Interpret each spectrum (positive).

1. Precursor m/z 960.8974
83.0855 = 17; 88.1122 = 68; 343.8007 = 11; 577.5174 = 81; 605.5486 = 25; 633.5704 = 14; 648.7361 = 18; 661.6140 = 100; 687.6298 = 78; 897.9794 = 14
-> The ion is C61H118NO6+. Class: Glycerolipids. (p = 1.00).
Fragment ions: 687.6298 C45H83O4+; 661.6140 C43H81O4+; 648.7361 C45H94N+; 633.5704 C40H75NO4+•; 605.5486 C39H73O4+; 577.5174 C37H69O4+; 83.0855 C6H11+

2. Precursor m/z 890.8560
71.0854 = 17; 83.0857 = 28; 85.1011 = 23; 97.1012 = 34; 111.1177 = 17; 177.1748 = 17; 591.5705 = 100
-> Best ion formula, uncertain: C57H112NO5+.
Fragment ions: 591.5705 C39H75O3+; 111.1177 C8H15+; 97.1012 C7H13+; 85.1011 C6H13+; 83.0857 C6H11+; 71.0854 C5H11+

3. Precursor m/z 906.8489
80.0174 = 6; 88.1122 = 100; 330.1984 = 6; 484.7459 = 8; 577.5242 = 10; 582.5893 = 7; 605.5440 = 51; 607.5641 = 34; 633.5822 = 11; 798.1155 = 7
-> The ion is C57H112NO6+. Class: Glycerolipids. (p = 1.00).
Fragment ions: 633.5822 C41H77O4+; 607.5641 C39H75O4+

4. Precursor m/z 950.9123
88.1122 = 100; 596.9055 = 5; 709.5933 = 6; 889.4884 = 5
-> The ion is C60H120NO6+. Class: Glycerolipids. (p = 0.90).

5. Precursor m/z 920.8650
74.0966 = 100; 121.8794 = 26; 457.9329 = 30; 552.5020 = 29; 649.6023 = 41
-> The ion is C58H114NO6+. Class: Glycerolipids. (p = 0.95).

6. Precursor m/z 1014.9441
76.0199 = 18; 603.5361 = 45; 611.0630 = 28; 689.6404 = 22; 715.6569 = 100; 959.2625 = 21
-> [M+NH4]+ of TG 62:3, C65H120O6 (rule-based lipid annotation).
Fragment ions: 603.5361 C39H71O4+

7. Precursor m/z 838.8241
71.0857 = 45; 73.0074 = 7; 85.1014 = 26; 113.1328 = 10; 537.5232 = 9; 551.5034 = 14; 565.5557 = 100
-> Best ion formula, uncertain: C53H108NO5+.
Fragment ions: 565.5557 C37H73O3+; 537.5232 C35H69O3+; 113.1328 C8H17+; 85.1014 C6H13+; 71.0857 C5H11+

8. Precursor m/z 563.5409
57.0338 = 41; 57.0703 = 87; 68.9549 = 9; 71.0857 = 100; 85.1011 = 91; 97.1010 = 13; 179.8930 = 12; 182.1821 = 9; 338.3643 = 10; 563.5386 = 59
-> Formula only (level 4): ion C37H71O3+; adduct uncertain.
Fragment ions: 563.5386 C37H71O3+ (precursor); 97.1010 C7H13+; 85.1011 C6H13+; 71.0857 C5H11+; 57.0703 C4H9+; 57.0338 C3H5O+

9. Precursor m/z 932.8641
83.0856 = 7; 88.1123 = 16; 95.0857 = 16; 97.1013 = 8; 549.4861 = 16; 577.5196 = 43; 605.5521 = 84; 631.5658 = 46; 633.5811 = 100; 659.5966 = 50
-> The ion is C59H114NO6+. Class: Glycerolipids. (p = 1.00).
Fragment ions: 659.5966 C43H79O4+; 633.5811 C41H77O4+; 631.5658 C41H75O4+; 605.5521 C39H73O4+; 577.5196 C37H69O4+; 549.4861 C35H65O4+; 97.1013 C7H13+; 95.0857 C7H11+; 83.0856 C6H11+

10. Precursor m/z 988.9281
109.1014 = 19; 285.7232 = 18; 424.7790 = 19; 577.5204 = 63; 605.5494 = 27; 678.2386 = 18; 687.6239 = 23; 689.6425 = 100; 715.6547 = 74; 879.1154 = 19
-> Best ion formula, uncertain: C63H122NO6+.
Fragment ions: 689.6425 C45H85O4+; 605.5494 C39H73O4+; 577.5204 C37H69O4+; 109.1014 C8H13+

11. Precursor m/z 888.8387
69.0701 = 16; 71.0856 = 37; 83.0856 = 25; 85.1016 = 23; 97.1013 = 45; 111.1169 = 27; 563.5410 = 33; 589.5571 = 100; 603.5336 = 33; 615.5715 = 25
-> [M+NH4]+ of C57H106O5. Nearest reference: TG O-54:3; the fit is partial. Sum composition; the individual chains are not resolved. (ether triacylglycerol). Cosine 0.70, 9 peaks.
Fragment ions: 615.5715 C41H75O3+; 603.5336 C39H71O4+; 589.5571 C39H73O3+; 563.5410 C37H71O3+; 111.1169 C8H15+; 97.1013 C7H13+; 85.1016 C6H13+; 83.0856 C6H11+; 71.0856 C5H11+

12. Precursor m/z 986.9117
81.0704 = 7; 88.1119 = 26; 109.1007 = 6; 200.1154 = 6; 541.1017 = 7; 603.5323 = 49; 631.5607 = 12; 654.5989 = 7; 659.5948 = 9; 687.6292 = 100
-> The ion is C63H120NO6+. Class: Glycerolipids. (p = 1.00).
Fragment ions: 687.6292 C45H83O4+; 109.1007 C8H13+; 81.0704 C6H9+

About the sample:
Source: Homo sapiens
Mass spectrometer: Thermo Q Exactive Orbitrap
Strain: LNCaP AI
Material: LNCaP AI cells
Method: positive polarity, reversed-phase C18
Extract: butanol-methanol (1:1)
This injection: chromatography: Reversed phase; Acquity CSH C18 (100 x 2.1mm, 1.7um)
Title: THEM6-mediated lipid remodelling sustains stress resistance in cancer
